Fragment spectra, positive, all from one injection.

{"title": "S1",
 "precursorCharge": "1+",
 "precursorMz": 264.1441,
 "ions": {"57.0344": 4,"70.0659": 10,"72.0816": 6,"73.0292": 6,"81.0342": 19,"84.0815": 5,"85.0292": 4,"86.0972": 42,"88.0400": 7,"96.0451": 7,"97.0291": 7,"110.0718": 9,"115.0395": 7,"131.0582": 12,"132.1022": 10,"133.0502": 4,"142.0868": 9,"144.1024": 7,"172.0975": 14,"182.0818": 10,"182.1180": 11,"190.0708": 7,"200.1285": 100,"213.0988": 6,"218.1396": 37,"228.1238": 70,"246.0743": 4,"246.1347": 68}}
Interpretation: C11H22NO6+; most likely C11H21NO6 as [M+H]+. No structure assigned. Likely class: Carboxylic acids and derivatives. Estimated probability 0.95. RT 5.2 min.
Peak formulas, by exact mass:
- 246.1347 = C11H20NO5+ (loss of H2O)
- 228.1238 = C11H18NO4+ (loss of 2 H2O)
- 218.1396 = C10H20NO4+ (loss of CH2O2)
- 200.1285 = C10H18NO3+ (loss of CH2O2 + H2O)
- 182.1180 = C10H16NO2+ (loss of CH6O4)
- 182.0818 = C9H12NO3+ (loss of C2H10O3)
- 172.0975 = C8H14NO3+ (loss of C3H8O3)
- 144.1024 = C7H14NO2+
- 142.0868 = C7H12NO2+
- 133.0502 = C5H9O4+
- 132.1022 = C6H14NO2+
- 115.0395 = C5H7O3+
- 97.0291 = C5H5O2+
- 96.0451 = C5H6NO+
- 88.0400 = C3H6NO2+
- 86.0972 = C5H12N+
- 85.0292 = C4H5O2+
- 84.0815 = C5H10N+
- 81.0342 = C5H5O+
- 73.0292 = C3H5O2+
- 72.0816 = C4H10N+
- 70.0659 = C4H8N+
Structure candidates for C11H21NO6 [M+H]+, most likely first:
- CC(C)CC(NCC(=O)C(O)C(O)CO)C(=O)O: 0.42
- CC(C)CC(NCC1(O)OCC(O)C1O)C(=O)O (in silico): 0.06
- CCC(C)C(NCC(=O)C(O)C(O)CO)C(=O)O: 0.04
- other: 0.48

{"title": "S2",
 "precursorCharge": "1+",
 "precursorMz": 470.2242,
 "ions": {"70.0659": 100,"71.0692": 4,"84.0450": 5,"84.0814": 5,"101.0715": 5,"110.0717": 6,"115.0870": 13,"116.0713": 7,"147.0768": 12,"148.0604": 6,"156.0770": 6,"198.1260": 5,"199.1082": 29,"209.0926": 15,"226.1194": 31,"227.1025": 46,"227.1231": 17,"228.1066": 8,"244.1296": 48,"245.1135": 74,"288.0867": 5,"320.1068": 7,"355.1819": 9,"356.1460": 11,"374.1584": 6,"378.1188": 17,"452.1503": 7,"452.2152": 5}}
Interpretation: C20H32N5O8+; most likely C20H31N5O8 as [M+H]+. No structure assigned. Likely class: Polypeptides. Estimated probability 1.00. RT 5.2 min.
Peak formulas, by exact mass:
- 452.2152 = C20H30N5O7+ (loss of H2O)
- 374.1584 = C15H24N3O8+ (loss of C5H8N2)
- 356.1460 = C15H22N3O7+
- 245.1135 = C10H17N2O5+
- 244.1296 = C10H18N3O4+
- 227.1025 = C8H13N5O3+•
- 226.1194 = C10H16N3O3+
- 209.0926 = C10H13N2O3+
- 199.1082 = C9H15N2O3+
- 156.0770 = C6H10N3O2+
- 148.0604 = C5H10NO4+
- 147.0768 = C5H11N2O3+
- 116.0713 = C5H10NO2+
- 115.0870 = C5H11N2O+
- 110.0717 = C5H8N3+
- 101.0715 = C4H9N2O+
- 84.0814 = C5H10N+
- 84.0450 = C4H6NO+
- 70.0659 = C4H8N+

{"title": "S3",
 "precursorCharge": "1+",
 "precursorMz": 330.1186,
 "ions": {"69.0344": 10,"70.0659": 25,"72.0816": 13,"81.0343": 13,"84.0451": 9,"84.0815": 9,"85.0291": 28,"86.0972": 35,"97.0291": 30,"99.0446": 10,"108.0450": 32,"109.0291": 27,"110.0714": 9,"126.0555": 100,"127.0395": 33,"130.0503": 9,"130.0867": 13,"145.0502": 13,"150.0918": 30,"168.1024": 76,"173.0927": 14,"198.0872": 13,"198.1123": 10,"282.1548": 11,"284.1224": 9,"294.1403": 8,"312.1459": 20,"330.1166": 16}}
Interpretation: C14H20NO8+; most likely C14H19NO8 as [M+H]+. No structure assigned. Estimated probability 0.93. RT 5.2 min.
Peak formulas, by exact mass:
- 330.1166 = precursor
- 168.1024 = C9H14NO2+
- 150.0918 = C9H12NO+
- 145.0502 = C6H9O4+
- 130.0867 = C6H12NO2+
- 130.0503 = C5H8NO3+
- 127.0395 = C6H7O3+
- 126.0555 = C6H8NO2+
- 109.0291 = C6H5O2+
- 108.0450 = C6H6NO+
- 99.0446 = C5H7O2+
- 97.0291 = C5H5O2+
- 86.0972 = C5H12N+
- 85.0291 = C4H5O2+
- 84.0815 = C5H10N+
- 84.0451 = C4H6NO+
- 81.0343 = C5H5O+
- 72.0816 = C4H10N+
- 70.0659 = C4H8N+
- 69.0344 = C4H5O+

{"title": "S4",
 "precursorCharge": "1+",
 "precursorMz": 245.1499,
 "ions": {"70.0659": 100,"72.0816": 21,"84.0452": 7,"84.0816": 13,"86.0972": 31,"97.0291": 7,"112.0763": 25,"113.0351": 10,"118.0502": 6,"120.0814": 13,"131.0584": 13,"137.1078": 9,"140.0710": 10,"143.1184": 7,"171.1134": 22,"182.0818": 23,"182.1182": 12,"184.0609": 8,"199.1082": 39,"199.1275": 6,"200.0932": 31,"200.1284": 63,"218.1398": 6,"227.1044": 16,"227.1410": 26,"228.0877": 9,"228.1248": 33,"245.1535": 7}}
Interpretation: Tentative composition C11H21N2O4+. Estimated probability 0.72. RT 5.2 min.
Peak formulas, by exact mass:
- 245.1535 = precursor
- 228.1248 = C11H18NO4+ (loss of NH3)
- 227.1410 = C11H19N2O3+ (loss of H2O)
- 218.1398 = C10H20NO4+ (loss of HCN)
- 200.1284 = C10H18NO3+ (loss of CH3NO)
- 200.0932 = C9H14NO4+ (loss of C2H7N)
- 199.1082 = C9H15N2O3+ (loss of C2H6O)
- 182.1182 = C10H16NO2+ (loss of CH5NO2)
- 182.0818 = C9H12NO3+ (loss of C2H9NO)
- 171.1134 = C8H15N2O2+ (loss of C3H6O2)
- 143.1184 = C7H15N2O+
- 140.0710 = C7H10NO2+
- 137.1078 = C8H13N2+
- 120.0814 = C8H10N+
- 118.0502 = C4H8NO3+
- 113.0351 = C4H5N2O2+
- 112.0763 = C6H10NO+
- 97.0291 = C5H5O2+
- 86.0972 = C5H12N+
- 84.0816 = C5H10N+
- 84.0452 = C4H6NO+
- 72.0816 = C4H10N+
- 70.0659 = C4H8N+

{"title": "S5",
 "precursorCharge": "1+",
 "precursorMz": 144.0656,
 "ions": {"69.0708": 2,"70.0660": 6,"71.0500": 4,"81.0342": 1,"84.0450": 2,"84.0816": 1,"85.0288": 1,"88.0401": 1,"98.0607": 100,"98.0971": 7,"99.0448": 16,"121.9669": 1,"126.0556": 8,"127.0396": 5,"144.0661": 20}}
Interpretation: Ion formula C6H10NO3+; adduct and structure open. May be an in-source fragment. Estimated probability 1.00. RT 5.2 min.
Peak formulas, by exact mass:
- 144.0661 = precursor
- 127.0396 = C6H7O3+ (loss of NH3)
- 126.0556 = C6H8NO2+ (loss of H2O)
- 99.0448 = C5H7O2+ (loss of CH3NO)
- 98.0607 = C5H8NO+ (loss of CH2O2)
- 70.0660 = C4H8N+ (loss of C2H2O3)

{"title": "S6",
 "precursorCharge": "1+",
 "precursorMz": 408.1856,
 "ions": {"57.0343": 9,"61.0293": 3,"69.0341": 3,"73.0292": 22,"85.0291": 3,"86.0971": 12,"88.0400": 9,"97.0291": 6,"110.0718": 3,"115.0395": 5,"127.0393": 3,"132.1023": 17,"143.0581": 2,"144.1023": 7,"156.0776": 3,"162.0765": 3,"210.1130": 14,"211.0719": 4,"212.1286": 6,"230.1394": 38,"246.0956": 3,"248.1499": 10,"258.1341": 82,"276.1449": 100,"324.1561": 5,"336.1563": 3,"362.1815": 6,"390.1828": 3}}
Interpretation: Ion formula C17H30NO10+; adduct and structure open. Estimated probability 0.98. RT 5.2 min.
Peak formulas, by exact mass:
- 362.1815 = C16H28NO8+ (loss of CH2O2)
- 276.1449 = C12H22NO6+
- 258.1341 = C12H20NO5+
- 248.1499 = C11H22NO5+
- 230.1394 = C11H20NO4+
- 212.1286 = C11H18NO3+
- 210.1130 = C11H16NO3+
- 144.1023 = C7H14NO2+
- 132.1023 = C6H14NO2+
- 115.0395 = C5H7O3+
- 97.0291 = C5H5O2+
- 88.0400 = C3H6NO2+
- 86.0971 = C5H12N+
- 73.0292 = C3H5O2+
- 57.0343 = C3H5O+

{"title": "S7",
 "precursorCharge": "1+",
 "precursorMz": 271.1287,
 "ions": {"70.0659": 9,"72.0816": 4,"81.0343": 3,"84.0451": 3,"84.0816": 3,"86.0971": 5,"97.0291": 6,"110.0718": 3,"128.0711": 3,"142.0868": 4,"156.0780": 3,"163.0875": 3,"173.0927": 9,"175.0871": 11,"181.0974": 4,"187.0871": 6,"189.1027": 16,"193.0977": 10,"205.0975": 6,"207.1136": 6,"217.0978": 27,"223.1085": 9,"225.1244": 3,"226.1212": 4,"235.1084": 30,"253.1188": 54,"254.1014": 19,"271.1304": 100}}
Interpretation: Ion formula C12H19N2O5+; adduct and structure open. Estimated probability 0.99. RT 5.2 min.
Peak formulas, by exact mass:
- 271.1304 = precursor
- 253.1188 = C12H17N2O4+ (loss of H2O)
- 235.1084 = C12H15N2O3+ (loss of 2 H2O)
- 225.1244 = C11H17N2O3+ (loss of CH2O2)
- 223.1085 = C11H15N2O3+ (loss of CH4O2)
- 217.0978 = C12H13N2O2+ (loss of 3 H2O)
- 207.1136 = C11H15N2O2+ (loss of CH2O2 + H2O)
- 205.0975 = C11H13N2O2+ (loss of CH6O3)
- 193.0977 = C10H13N2O2+ (loss of C2H6O3)
- 189.1027 = C11H13N2O+ (loss of CH6O4)
- 187.0871 = C11H11N2O+ (loss of CH8O4)
- 181.0974 = C9H13N2O2+ (loss of C3H6O3)
- 175.0871 = C10H11N2O+ (loss of C2H8O4)
- 173.0927 = C7H13N2O3+ (loss of C5H6O2)
- 163.0875 = C9H11N2O+
- 142.0868 = C7H12NO2+
- 128.0711 = C6H10NO2+
- 97.0291 = C5H5O2+
- 86.0971 = C5H12N+
- 84.0816 = C5H10N+
- 84.0451 = C4H6NO+
- 81.0343 = C5H5O+
- 72.0816 = C4H10N+
- 70.0659 = C4H8N+

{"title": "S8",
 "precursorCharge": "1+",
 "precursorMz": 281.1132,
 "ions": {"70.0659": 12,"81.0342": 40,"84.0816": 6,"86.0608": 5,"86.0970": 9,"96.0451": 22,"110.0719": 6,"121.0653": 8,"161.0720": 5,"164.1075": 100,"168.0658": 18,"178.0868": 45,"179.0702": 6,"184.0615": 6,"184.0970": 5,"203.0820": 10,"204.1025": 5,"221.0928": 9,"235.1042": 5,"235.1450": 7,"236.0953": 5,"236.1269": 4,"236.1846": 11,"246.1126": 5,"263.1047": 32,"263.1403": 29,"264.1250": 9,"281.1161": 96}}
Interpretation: Ion formula C13H17N2O5+; adduct and structure open. Likely class: Carboxylic acids and derivatives. Estimated probability 1.00. RT 5.2 min.
Peak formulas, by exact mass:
- 281.1161 = precursor
- 263.1047 = C13H15N2O4+ (loss of H2O)
- 221.0928 = C11H13N2O3+ (loss of C2H4O2)
- 204.1025 = C12H14NO2+ (loss of CH3NO3)
- 203.0820 = C11H11N2O2+ (loss of C2H6O3)
- 184.0970 = C9H14NO3+ (loss of C4H3NO2)
- 184.0615 = C8H10NO4+ (loss of C5H7NO)
- 179.0702 = C10H11O3+
- 178.0868 = C10H12NO2+
- 168.0658 = C8H10NO3+
- 164.1075 = C10H14NO+
- 161.0720 = C9H9N2O+
- 121.0653 = C8H9O+
- 96.0451 = C5H6NO+
- 86.0970 = C5H12N+
- 86.0608 = C4H8NO+
- 84.0816 = C5H10N+
- 81.0342 = C5H5O+
- 70.0659 = C4H8N+

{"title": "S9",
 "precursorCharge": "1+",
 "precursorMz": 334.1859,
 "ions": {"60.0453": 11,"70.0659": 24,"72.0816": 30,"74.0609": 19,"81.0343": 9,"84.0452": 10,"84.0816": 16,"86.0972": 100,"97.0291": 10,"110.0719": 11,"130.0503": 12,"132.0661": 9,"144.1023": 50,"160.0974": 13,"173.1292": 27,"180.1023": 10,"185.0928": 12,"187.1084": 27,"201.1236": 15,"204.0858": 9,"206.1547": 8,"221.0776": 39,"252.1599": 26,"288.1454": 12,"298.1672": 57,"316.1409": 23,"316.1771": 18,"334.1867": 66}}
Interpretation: Tentative composition C15H28NO7+. Estimated probability 0.81. RT 5.2 min.
Peak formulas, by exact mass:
- 334.1867 = precursor
- 316.1771 = C15H26NO6+ (loss of H2O)
- 298.1672 = C15H24NO5+ (loss of 2 H2O)
- 288.1454 = C13H22NO6+ (loss of C2H6O)
- 252.1599 = C14H22NO3+ (loss of CH6O4)
- 206.1547 = C13H20NO+
- 180.1023 = C10H14NO2+
- 160.0974 = C7H14NO3+
- 144.1023 = C7H14NO2+
- 132.0661 = C5H10NO3+
- 130.0503 = C5H8NO3+
- 97.0291 = C5H5O2+
- 86.0972 = C5H12N+
- 84.0816 = C5H10N+
- 84.0452 = C4H6NO+
- 81.0343 = C5H5O+
- 74.0609 = C3H8NO+
- 72.0816 = C4H10N+
- 70.0659 = C4H8N+
- 60.0453 = C2H6NO+

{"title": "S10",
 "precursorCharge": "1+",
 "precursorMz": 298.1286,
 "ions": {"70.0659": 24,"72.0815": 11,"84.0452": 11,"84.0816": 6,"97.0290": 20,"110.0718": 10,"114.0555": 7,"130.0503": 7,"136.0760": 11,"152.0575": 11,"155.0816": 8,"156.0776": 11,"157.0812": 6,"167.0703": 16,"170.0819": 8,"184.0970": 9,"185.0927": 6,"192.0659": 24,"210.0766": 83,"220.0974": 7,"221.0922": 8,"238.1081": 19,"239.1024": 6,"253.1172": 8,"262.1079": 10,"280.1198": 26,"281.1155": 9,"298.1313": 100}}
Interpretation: Tentative composition C14H20NO6+. Estimated probability 0.83. RT 5.2 min.
Peak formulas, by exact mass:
- 298.1313 = precursor
- 280.1198 = C14H18NO5+ (loss of H2O)
- 262.1079 = C14H16NO4+ (loss of 2 H2O)
- 238.1081 = C12H16NO4+ (loss of C2H4O2)
- 220.0974 = C12H14NO3+ (loss of C2H6O3)
- 210.0766 = C10H12NO4+ (loss of C4H8O2)
- 192.0659 = C10H10NO3+
- 184.0970 = C9H14NO3+
- 170.0819 = C8H12NO3+
- 167.0703 = C9H11O3+
- 136.0760 = C8H10NO+
- 130.0503 = C5H8NO3+
- 114.0555 = C5H8NO2+
- 97.0290 = C5H5O2+
- 84.0816 = C5H10N+
- 84.0452 = C4H6NO+
- 72.0815 = C4H10N+
- 70.0659 = C4H8N+

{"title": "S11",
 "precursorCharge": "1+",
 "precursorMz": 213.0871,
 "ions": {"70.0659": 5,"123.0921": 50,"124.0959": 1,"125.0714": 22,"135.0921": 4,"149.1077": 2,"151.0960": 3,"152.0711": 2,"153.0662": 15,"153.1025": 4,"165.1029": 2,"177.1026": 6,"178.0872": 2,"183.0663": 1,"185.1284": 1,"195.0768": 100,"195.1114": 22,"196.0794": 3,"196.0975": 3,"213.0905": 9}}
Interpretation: Ion formula C9H13N2O4+; adduct and structure open. Estimated probability 0.99. RT 5.2 min.
Peak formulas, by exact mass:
- 213.0905 = precursor
- 195.0768 = C9H11N2O3+ (loss of H2O)
- 153.0662 = C7H9N2O2+ (loss of C2H4O2)
- 135.0921 = C8H11N2+ (loss of CH2O4)
- 125.0714 = C6H9N2O+ (loss of C3H4O3)
- 123.0921 = C7H11N2+ (loss of C2H2O4)
- 70.0659 = C4H8N+

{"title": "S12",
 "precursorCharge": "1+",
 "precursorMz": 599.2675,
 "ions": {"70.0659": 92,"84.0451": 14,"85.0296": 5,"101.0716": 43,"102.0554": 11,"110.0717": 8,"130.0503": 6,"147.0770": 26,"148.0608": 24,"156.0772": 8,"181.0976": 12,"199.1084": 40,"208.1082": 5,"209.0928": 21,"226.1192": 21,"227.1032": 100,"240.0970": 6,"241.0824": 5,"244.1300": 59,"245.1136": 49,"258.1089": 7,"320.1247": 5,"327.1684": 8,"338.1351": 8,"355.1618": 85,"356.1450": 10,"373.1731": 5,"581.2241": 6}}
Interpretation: C25H39N6O11+; most likely C25H38N6O11 as [M+H]+. No structure assigned. Estimated probability 1.00. RT 5.2 min.
Peak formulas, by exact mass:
- 327.1684 = C14H23N4O5+
- 320.1247 = C15H18N3O5+
- 258.1089 = C10H16N3O5+
- 245.1136 = C10H17N2O5+
- 244.1300 = C10H18N3O4+
- 241.0824 = C10H13N2O5+
- 227.1032 = C10H15N2O4+
- 226.1192 = C10H16N3O3+
- 209.0928 = C10H13N2O3+
- 208.1082 = C10H14N3O2+
- 199.1084 = C9H15N2O3+
- 181.0976 = C9H13N2O2+
- 156.0772 = C6H10N3O2+
- 148.0608 = C5H10NO4+
- 147.0770 = C5H11N2O3+
- 130.0503 = C5H8NO3+
- 110.0717 = C5H8N3+
- 102.0554 = C4H8NO2+
- 101.0716 = C4H9N2O+
- 85.0296 = C4H5O2+
- 84.0451 = C4H6NO+
- 70.0659 = C4H8N+

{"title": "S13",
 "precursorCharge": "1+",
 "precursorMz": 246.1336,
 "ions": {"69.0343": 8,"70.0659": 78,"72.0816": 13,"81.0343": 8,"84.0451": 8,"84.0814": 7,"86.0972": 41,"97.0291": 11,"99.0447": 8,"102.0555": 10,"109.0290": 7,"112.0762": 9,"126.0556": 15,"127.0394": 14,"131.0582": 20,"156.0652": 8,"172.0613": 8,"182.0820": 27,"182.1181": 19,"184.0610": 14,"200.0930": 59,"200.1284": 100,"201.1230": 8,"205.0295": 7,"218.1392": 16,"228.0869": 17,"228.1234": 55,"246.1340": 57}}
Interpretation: Ion formula C11H20NO5+; adduct and structure open. Likely class: Carboxylic acids and derivatives. Estimated probability 0.99. RT 5.2 min.
Peak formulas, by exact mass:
- 246.1340 = precursor
- 228.1234 = C11H18NO4+ (loss of H2O)
- 218.1392 = C10H20NO4+ (loss of CO)
- 200.1284 = C10H18NO3+ (loss of CH2O2)
- 200.0930 = C9H14NO4+ (loss of C2H6O)
- 184.0610 = C8H10NO4+ (loss of C3H10O)
- 182.1181 = C10H16NO2+ (loss of CH2O2 + H2O)
- 182.0820 = C9H12NO3+ (loss of C2H8O2)
- 172.0613 = C7H10NO4+ (loss of C4H10O)
- 156.0652 = C7H10NO3+ (loss of C4H10O2)
- 127.0394 = C6H7O3+
- 126.0556 = C6H8NO2+
- 112.0762 = C6H10NO+
- 109.0290 = C6H5O2+
- 102.0555 = C4H8NO2+
- 99.0447 = C5H7O2+
- 97.0291 = C5H5O2+
- 86.0972 = C5H12N+
- 84.0814 = C5H10N+
- 84.0451 = C4H6NO+
- 81.0343 = C5H5O+
- 72.0816 = C4H10N+
- 70.0659 = C4H8N+
- 69.0343 = C4H5O+

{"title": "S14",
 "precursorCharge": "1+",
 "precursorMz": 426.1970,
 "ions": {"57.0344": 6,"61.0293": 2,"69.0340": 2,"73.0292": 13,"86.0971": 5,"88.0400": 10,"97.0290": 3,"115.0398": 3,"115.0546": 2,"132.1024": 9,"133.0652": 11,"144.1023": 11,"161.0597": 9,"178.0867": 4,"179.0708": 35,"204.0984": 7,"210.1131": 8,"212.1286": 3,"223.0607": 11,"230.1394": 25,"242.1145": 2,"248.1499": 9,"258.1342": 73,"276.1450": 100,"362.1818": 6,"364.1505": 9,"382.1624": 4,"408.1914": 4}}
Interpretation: C17H32NO11+; most likely C17H31NO11 as [M+H]+. No structure assigned. Estimated probability 0.99. RT 5.3 min.
Peak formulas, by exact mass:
- 362.1818 = C16H28NO8+ (loss of CH2O2 + H2O)
- 276.1450 = C12H22NO6+
- 258.1342 = C12H20NO5+
- 248.1499 = C11H22NO5+
- 230.1394 = C11H20NO4+
- 223.0607 = C11H11O5+
- 210.1131 = C11H16NO3+
- 179.0708 = C10H11O3+
- 161.0597 = C10H9O2+
- 144.1023 = C7H14NO2+
- 133.0652 = C9H9O+
- 132.1024 = C6H14NO2+
- 88.0400 = C3H6NO2+
- 86.0971 = C5H12N+
- 73.0292 = C3H5O2+
- 57.0344 = C3H5O+

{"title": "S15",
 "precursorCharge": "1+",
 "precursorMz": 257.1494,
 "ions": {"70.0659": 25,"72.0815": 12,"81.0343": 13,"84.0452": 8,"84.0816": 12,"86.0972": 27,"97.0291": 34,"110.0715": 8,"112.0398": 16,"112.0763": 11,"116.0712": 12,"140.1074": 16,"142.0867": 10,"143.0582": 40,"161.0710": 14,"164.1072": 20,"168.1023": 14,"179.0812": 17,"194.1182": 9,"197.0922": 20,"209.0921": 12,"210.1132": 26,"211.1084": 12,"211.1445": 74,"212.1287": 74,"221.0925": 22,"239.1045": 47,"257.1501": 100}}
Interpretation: Ion formula C12H21N2O4+; adduct and structure open. Estimated probability 0.98. RT 5.3 min.
Peak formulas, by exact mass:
- 257.1501 = precursor
- 212.1287 = C11H18NO3+ (loss of CH3NO)
- 211.1445 = C11H19N2O2+ (loss of CH2O2)
- 211.1084 = C10H15N2O3+ (loss of C2H6O)
- 210.1132 = C11H16NO3+ (loss of CH5NO)
- 209.0921 = C10H13N2O3+ (loss of C2H8O)
- 197.0922 = C9H13N2O3+ (loss of C3H8O)
- 194.1182 = C11H16NO2+ (loss of CH5NO2)
- 168.1023 = C9H14NO2+ (loss of C3H7NO2)
- 164.1072 = C10H14NO+ (loss of C2H7NO3)
- 161.0710 = C9H9N2O+ (loss of C3H12O3)
- 142.0867 = C7H12NO2+
- 140.1074 = C8H14NO+
- 116.0712 = C5H10NO2+
- 112.0763 = C6H10NO+
- 112.0398 = C5H6NO2+
- 97.0291 = C5H5O2+
- 86.0972 = C5H12N+
- 84.0816 = C5H10N+
- 84.0452 = C4H6NO+
- 81.0343 = C5H5O+
- 72.0815 = C4H10N+
- 70.0659 = C4H8N+

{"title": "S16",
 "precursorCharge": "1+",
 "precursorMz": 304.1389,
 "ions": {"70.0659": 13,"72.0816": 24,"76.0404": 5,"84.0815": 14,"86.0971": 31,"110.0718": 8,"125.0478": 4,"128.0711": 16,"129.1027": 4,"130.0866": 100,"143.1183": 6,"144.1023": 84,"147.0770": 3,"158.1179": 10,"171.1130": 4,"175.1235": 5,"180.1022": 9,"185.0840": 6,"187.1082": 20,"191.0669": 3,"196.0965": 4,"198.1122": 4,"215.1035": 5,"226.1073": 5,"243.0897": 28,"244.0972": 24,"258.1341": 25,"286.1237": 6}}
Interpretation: Ion formula C13H22NO7+; adduct and structure open. Estimated probability 0.97. RT 5.3 min.
Peak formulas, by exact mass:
- 258.1341 = C12H20NO5+ (loss of CH2O2)
- 180.1022 = C10H14NO2+
- 158.1179 = C8H16NO2+
- 144.1023 = C7H14NO2+
- 130.0866 = C6H12NO2+
- 128.0711 = C6H10NO2+
- 86.0971 = C5H12N+
- 84.0815 = C5H10N+
- 76.0404 = C2H6NO2+
- 72.0816 = C4H10N+
- 70.0659 = C4H8N+

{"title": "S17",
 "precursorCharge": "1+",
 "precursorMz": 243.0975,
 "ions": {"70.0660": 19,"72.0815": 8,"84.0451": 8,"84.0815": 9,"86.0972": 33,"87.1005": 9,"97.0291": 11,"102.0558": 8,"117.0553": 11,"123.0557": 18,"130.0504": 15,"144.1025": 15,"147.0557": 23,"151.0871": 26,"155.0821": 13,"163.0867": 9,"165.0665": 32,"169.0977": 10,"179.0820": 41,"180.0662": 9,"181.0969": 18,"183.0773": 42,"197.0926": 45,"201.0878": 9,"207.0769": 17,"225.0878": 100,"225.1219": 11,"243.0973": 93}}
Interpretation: C10H15N2O5+; most likely C10H14N2O5 as [M+H]+. No structure assigned. Estimated probability 0.83. RT 5.3 min.
Peak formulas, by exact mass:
- 243.0973 = precursor
- 225.0878 = C10H13N2O4+ (loss of H2O)
- 207.0769 = C10H11N2O3+ (loss of 2 H2O)
- 201.0878 = C8H13N2O4+ (loss of C2H2O)
- 197.0926 = C9H13N2O3+ (loss of CH2O2)
- 183.0773 = C8H11N2O3+ (loss of C2H4O2)
- 180.0662 = C9H10NO3+ (loss of CH5NO2)
- 179.0820 = C9H11N2O2+ (loss of CH2O2 + H2O)
- 169.0977 = C8H13N2O2+ (loss of C2H2O3)
- 165.0665 = C8H9N2O2+ (loss of C2H6O3)
- 163.0867 = C9H11N2O+ (loss of CH4O4)
- 155.0821 = C7H11N2O2+ (loss of C3H4O3)
- 151.0871 = C8H11N2O+ (loss of C2H4O4)
- 147.0557 = C8H7N2O+ (loss of C2H8O4)
- 144.1025 = C7H14NO2+ (loss of C3HNO3)
- 130.0504 = C5H8NO3+
- 123.0557 = C6H7N2O+
- 117.0553 = C5H9O3+
- 102.0558 = C4H8NO2+
- 97.0291 = C5H5O2+
- 86.0972 = C5H12N+
- 84.0815 = C5H10N+
- 84.0451 = C4H6NO+
- 72.0815 = C4H10N+
- 70.0660 = C4H8N+

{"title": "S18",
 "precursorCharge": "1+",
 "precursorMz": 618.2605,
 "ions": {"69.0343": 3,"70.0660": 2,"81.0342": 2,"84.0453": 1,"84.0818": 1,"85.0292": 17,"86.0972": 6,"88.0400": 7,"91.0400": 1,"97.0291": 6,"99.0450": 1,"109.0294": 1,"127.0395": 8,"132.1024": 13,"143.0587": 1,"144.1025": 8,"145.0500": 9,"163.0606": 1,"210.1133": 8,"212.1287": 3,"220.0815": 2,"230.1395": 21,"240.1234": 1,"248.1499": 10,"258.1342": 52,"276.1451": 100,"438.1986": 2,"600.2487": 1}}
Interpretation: Ion formula C24H44NO17+; adduct and structure open. Estimated probability 0.99. RT 5.3 min.
Peak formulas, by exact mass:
- 276.1451 = C12H22NO6+
- 258.1342 = C12H20NO5+
- 248.1499 = C11H22NO5+
- 230.1395 = C11H20NO4+
- 210.1133 = C11H16NO3+
- 145.0500 = C6H9O4+
- 144.1025 = C7H14NO2+
- 132.1024 = C6H14NO2+
- 127.0395 = C6H7O3+
- 97.0291 = C5H5O2+
- 88.0400 = C3H6NO2+
- 86.0972 = C5H12N+
- 85.0292 = C4H5O2+

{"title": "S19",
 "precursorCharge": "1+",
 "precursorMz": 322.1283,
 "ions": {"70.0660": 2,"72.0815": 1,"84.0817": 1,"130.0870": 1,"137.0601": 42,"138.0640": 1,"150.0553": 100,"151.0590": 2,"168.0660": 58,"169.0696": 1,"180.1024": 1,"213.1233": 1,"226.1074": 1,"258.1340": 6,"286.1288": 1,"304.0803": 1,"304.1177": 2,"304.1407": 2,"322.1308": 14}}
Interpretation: C16H20NO6+; most likely C16H19NO6 as [M+H]+. No structure assigned. Estimated probability 0.76. RT 5.3 min.
Peak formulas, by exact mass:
- 322.1308 = precursor
- 168.0660 = C8H10NO3+
- 150.0553 = C8H8NO2+
- 137.0601 = C8H9O2+

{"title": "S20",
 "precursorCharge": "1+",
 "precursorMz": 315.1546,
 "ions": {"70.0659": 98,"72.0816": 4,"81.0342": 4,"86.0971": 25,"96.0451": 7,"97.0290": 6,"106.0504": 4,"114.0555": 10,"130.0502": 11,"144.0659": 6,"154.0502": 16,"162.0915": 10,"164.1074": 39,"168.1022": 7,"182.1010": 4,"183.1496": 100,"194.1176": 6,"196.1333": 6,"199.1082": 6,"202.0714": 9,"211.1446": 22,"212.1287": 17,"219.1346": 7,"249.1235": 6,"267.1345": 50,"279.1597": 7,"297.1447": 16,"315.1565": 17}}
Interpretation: Ion formula C14H23N2O6+; adduct and structure open. Estimated probability 0.99. RT 5.3 min.
Peak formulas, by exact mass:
- 315.1565 = precursor
- 297.1447 = C14H21N2O5+ (loss of H2O)
- 267.1345 = C13H19N2O4+ (loss of CH4O2)
- 249.1235 = C13H17N2O3+ (loss of CH6O3)
- 219.1346 = C9H19N2O4+ (loss of C5H4O2)
- 212.1287 = C11H18NO3+
- 211.1446 = C11H19N2O2+
- 202.0714 = C8H12NO5+
- 199.1082 = C9H15N2O3+
- 196.1333 = C11H18NO2+
- 194.1176 = C11H16NO2+
- 183.1496 = C10H19N2O+
- 168.1022 = C9H14NO2+
- 164.1074 = C10H14NO+
- 162.0915 = C10H12NO+
- 154.0502 = C7H8NO3+
- 144.0659 = C6H10NO3+
- 130.0502 = C5H8NO3+
- 114.0555 = C5H8NO2+
- 106.0504 = C3H8NO3+
- 97.0290 = C5H5O2+
- 96.0451 = C5H6NO+
- 86.0971 = C5H12N+
- 81.0342 = C5H5O+
- 72.0816 = C4H10N+
- 70.0659 = C4H8N+

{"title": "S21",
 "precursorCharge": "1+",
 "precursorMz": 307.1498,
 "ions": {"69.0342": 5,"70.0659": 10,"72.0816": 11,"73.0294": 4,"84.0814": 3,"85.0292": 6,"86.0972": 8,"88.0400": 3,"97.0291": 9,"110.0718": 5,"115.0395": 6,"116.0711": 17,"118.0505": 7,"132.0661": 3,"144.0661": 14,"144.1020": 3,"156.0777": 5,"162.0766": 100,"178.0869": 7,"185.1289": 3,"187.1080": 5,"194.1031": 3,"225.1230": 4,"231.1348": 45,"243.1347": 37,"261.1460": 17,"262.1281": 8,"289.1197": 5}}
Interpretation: C12H23N2O7+; most likely C12H22N2O7 as [M+H]+. No structure assigned. Likely class: Carboxylic acids and derivatives. Estimated probability 0.98. RT 5.3 min.
Peak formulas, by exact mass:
- 261.1460 = C11H21N2O5+ (loss of CH2O2)
- 243.1347 = C11H19N2O4+ (loss of CH2O2 + H2O)
- 231.1348 = C10H19N2O4+ (loss of C2H4O3)
- 187.1080 = C8H15N2O3+
- 178.0869 = C10H12NO2+
- 162.0766 = C6H12NO4+
- 144.0661 = C6H10NO3+
- 118.0505 = C4H8NO3+
- 116.0711 = C5H10NO2+
- 115.0395 = C5H7O3+
- 97.0291 = C5H5O2+
- 86.0972 = C5H12N+
- 85.0292 = C4H5O2+
- 72.0816 = C4H10N+
- 70.0659 = C4H8N+
- 69.0342 = C4H5O+

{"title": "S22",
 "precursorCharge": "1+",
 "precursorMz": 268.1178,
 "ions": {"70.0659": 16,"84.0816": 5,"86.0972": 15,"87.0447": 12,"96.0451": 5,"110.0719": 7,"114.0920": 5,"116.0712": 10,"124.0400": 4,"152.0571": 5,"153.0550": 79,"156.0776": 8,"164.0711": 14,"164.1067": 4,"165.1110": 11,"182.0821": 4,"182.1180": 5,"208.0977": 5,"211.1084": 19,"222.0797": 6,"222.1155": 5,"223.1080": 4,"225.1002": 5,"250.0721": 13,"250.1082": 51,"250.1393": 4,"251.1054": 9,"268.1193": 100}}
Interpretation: Ion formula C13H18NO5+; adduct and structure open. Estimated probability 0.98. RT 5.3 min.
Peak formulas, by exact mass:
- 268.1193 = precursor
- 250.1082 = C13H16NO4+ (loss of H2O)
- 208.0977 = C11H14NO3+ (loss of C2H4O2)
- 182.1180 = C10H16NO2+ (loss of C3H2O3)
- 182.0821 = C9H12NO3+ (loss of C4H6O2)
- 164.0711 = C9H10NO2+
- 153.0550 = C8H9O3+
- 124.0400 = C6H6NO2+
- 116.0712 = C5H10NO2+
- 114.0920 = C6H12NO+
- 96.0451 = C5H6NO+
- 87.0447 = C4H7O2+
- 86.0972 = C5H12N+
- 84.0816 = C5H10N+
- 70.0659 = C4H8N+

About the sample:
Source given for the study: cereal vinegar sediment (food)
Acquired on: Q Exactive HF-X
Preparation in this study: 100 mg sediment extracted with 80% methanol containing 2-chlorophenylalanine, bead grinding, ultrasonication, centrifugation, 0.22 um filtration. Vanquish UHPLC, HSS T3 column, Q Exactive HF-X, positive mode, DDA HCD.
This injection: material: cereal vinegar sediment; extract: 80% methanol; method: positive mode, HSS T3, Q Exactive HF-X
Data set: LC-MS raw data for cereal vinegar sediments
Keywords: cereal vinegar sediment, LC-MS
Accession: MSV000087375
